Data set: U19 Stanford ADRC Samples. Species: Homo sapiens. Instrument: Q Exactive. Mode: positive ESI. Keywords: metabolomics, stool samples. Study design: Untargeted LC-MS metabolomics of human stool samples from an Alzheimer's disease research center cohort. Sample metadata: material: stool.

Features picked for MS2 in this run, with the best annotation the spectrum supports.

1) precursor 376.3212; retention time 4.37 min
[81.070,503](C6H9+) [83.086,189](C6H11+) [93.070,212](C7H9+) [95.086,591](C7H11+) [107.086,358](C8H11+) [109.101,391](C8H13+) [121.101,517](C9H13+) [135.117,698](C10H15+) [149.060,564](C9H9O2+) [149.133,674](C11H17+) [163.148,603](C12H19+) [167.107,322](C10H15O2+) [177.164,224](C13H21+) [193.050,361] [195.102,190] [195.138,295](C12H19O2+) [211.095,210] [213.112,180] [249.185,246](C16H25O2+) [263.201,185](C17H27O2+) [359.294,610](C24H39O2+ loss of NH3) [376.321,999](C24H42NO2+ (precursor))
Result: Ion formula C24H42NO2+; adduct and structure open. Class: Steroids and steroid derivatives.

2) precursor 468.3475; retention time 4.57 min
[52.038,52] [81.070,53](C6H9+) [89.060,91] [91.892,92] [93.070,57](C7H9+) [95.049,47](C6H7O+) [95.086,127](C7H11+) [102.873,46] [103.039,50](C4H7O3+) [108.929,50] [121.102,54](C9H13+) [133.086,66] [133.102,62](C10H13+) [180.102,82](C10H14NO2+) [199.112,60](C14H15O+) [300.684,53] [323.184,49] [377.089,51] [382.197,50] [450.337,895](C30H44NO2+ loss of H2O) [451.341,235] [468.347,999](C30H46NO3+ (precursor))
Result: Ion formula C30H46NO3+; adduct and structure open.

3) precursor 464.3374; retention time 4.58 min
[75.027,55] [95.086,106](C7H11+) [97.101,76](C7H13+) [105.070,73](C8H9+) [107.086,108](C8H11+) [109.101,116](C8H13+) [115.102,74] [145.102,104](C11H13+) [157.101,78](C12H13+) [187.113,78](C13H15O+) [188.129,81](C9H18NO3+) [266.999,76] [299.359,74] [399.807,71] [411.290,203](C27H39O3+ loss of 2 H2O + NH3) [429.300,999](C27H41O4+ loss of H2O + NH3) [430.304,295] [450.100,72] [451.789,76]
Result: Ion formula C27H46NO5+; adduct and structure open.

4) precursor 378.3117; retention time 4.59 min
[83.061,27](C4H7N2+) [91.891,23] [95.060,119](C5H7N2+) [305.295,423](C20H37N2+ loss of C2H3NO2) [306.298,89] [317.295,23](C21H37N2+ loss of CH3NO2) [332.306,485](C21H38N3+ loss of CH2O2) [333.309,92] [334.322,119](C21H40N3+ loss of CO2) [335.326,26] [378.312,999](C22H40N3O2+ (precursor))
Result: Ion C22H40N3O2+, likely [M+H]+ of C22H39N3O2; structure open.
Ranked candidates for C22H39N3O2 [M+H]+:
CCCCCCCCCCCCCCCC1NC(C(=O)O)Cc2[nH]cnc21 (in silico) 0.19
not listed 0.81

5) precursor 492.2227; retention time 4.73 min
[57.034,90](C3H5O+) [59.050,310](C3H7O+) [89.060,209](C4H9O2+) [90.977,96] [91.891,71] [104.107,230] [105.034,288](C7H5O+) [105.070,111](C8H9+) [109.101,59](C8H13+) [117.091,168](C6H13O2+) [149.024,340](C8H5O3+) [149.060,999](C9H9O2+) [149.097,60](C10H13O+) [150.063,103] [163.075,759](C10H11O2+) [164.079,84] [184.074,209](C9H12O4+•) [190.144,60](C9H20NO3+) [193.087,263](C11H13O3+) [299.752,56] [321.397,58] [458.729,62]
Result: Ion formula C25H34NO9+; adduct and structure open. Class: Benzene and substituted derivatives.

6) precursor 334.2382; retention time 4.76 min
[81.070,98](C6H9+) [86.097,779](C5H12N+) [95.086,161](C7H11+) [97.065,198](C6H9O+) [123.044,128](C7H7O2+) [129.125,99] [143.070,105](C7H11O3+) [181.190,117] [312.040,113] [334.238,999](C20H32NO3+ (precursor))
Result: Ion formula C20H32NO3+; adduct and structure open.

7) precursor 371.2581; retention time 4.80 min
[90.977,156] [95.086,78](C7H11+) [105.070,86](C8H9+) [107.086,73](C8H11+) [119.086,82](C9H11+) [133.101,88](C10H13+) [145.101,368](C11H13+) [147.117,999](C11H15+) [148.120,121] [159.117,84](C12H15+) [161.133,111](C12H17+) [165.127,92](C11H17O+) [199.149,116](C15H19+) [211.149,115](C16H19+) [213.164,106](C16H21+) [268.264,383] [307.242,170](C23H31+ loss of CH2O2 + H2O) [325.253,914](C23H33O+ loss of CH2O2) [326.256,227] [335.237,108](C24H31O+ loss of 2 H2O) [353.248,210](C24H33O2+ loss of H2O) [371.258,377](C24H35O3+ (precursor))
Result: Ion formula C24H35O3+; adduct and structure open.
Ranked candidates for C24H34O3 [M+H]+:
CC(CCC(=O)O)C1CCC2C3C=CC4C=CCCC4(C)C3CC(=O)C12C (in silico) 0.10
3-Oxo-5beta-chola-8(14),11-dien-24-oic Acid, CC(CCC(=O)O)C1CCC2=C3CCC4CC(=O)CCC4(C)C3C=CC21C 0.04
not listed 0.86

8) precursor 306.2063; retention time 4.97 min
[59.016,56] [64.974,62] [71.083,57] [81.070,123](C6H9+) [90.977,224] [95.086,198](C7H11+) [107.958,78] [113.060,75](C6H9O2+) [123.081,245](C8H11O+) [151.076,110](C9H11O2+) [164.108,96](C10H14NO+) [180.103,258](C10H14NO2+) [182.118,98](C10H16NO2+) [193.881,93] [198.191,69] [199.170,999](C12H23O2+) [200.174,199] [288.196,140](C18H26NO2+ loss of H2O) [306.206,478](C18H28NO3+ (precursor))
Result: Ion formula C18H28NO3+; adduct and structure open.

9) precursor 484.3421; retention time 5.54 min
[81.070,164](C6H9+) [89.060,138] [95.086,130](C7H11+) [105.070,118](C8H9+) [107.086,160](C8H11+) [109.101,130](C8H13+) [110.060,999](C6H8NO+) [119.086,115](C9H11+) [121.102,123](C9H13+) [133.102,105](C10H13+) [135.117,189](C10H15+) [149.133,119](C11H17+) [161.133,122](C12H17+) [175.149,145](C13H19+) [192.103,149](C11H14NO2+) [211.149,138](C16H19+) [229.159,225](C16H21O+) [321.258,492](C24H33+) [339.268,776](C24H35O+) [340.272,230] [448.321,680](C30H42NO2+ loss of 2 H2O) [449.323,222]
Result: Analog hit: Phe-DCA | CC(CCC(=O)NC(Cc1ccccc1)C(=O)O)C1CCC2C3CCC4CC(O)CCC4(C)C3CC(O)C12C | [M+H]+ | delta -56.0262 | -C3H4O. That gives C30H45NO4 ([M+H]+). The link is tentative.

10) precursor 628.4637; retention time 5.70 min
[57.070,100](C4H9+) [59.917,68] [65.038,73](C5H5+) [71.086,107](C5H11+) [85.101,70](C6H13+) [89.060,276](C4H9O2+) [90.977,84] [91.891,86] [118.119,69] [133.086,169](C6H13O3+) [166.848,86] [179.180,78](C13H23+) [226.005,80] [241.216,999](C15H29O2+) [242.220,159] [247.068,84](C6H15O10+) [340.147,98] [392.747,80] [534.137,88] [579.532,81]
Result: Ion C31H66NO11+, likely [M+NH4]+ of C31H62O11; structure open.

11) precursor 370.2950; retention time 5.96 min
[57.070,241](C4H9+) [67.055,204](C5H7+) [71.086,432](C5H11+) [81.070,250](C6H9+) [85.101,301](C6H13+) [89.060,469] [91.054,119](C7H7+) [91.892,231] [95.086,162](C7H11+) [107.086,157](C8H11+) [109.101,189](C8H13+) [119.086,163](C9H11+) [121.065,807](C8H9O+) [121.101,193](C9H13+) [122.068,114] [133.086,266] [135.117,170](C10H15+) [147.117,135](C11H15+) [165.091,495](C10H13O2+) [227.128,999](C12H19O4+) [261.222,205](C18H29O+) [329.264,116]
Result: Ion C21H40NO4+, likely [M+NH4]+ of C21H36O4; structure open.

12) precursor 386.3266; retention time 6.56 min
[60.045,589](C2H6NO+) [67.055,125](C5H7+) [81.070,144](C6H9+) [83.086,123](C6H11+) [89.060,75] [90.977,196] [91.891,127] [95.086,234](C7H11+) [109.101,126](C8H13+) [120.097,53] [123.117,75](C9H15+) [142.027,50] [168.054,57] [266.284,378](C18H36N+) [267.289,68] [284.295,277](C18H38NO+) [288.958,61] [308.295,181](C20H38NO+ loss of C2H6O3) [326.306,999](C20H40NO2+ loss of C2H4O2) [327.309,261] [358.882,57] [368.316,253](C22H42NO3+ loss of H2O)
Result: Ion formula C22H44NO4+; adduct and structure open.
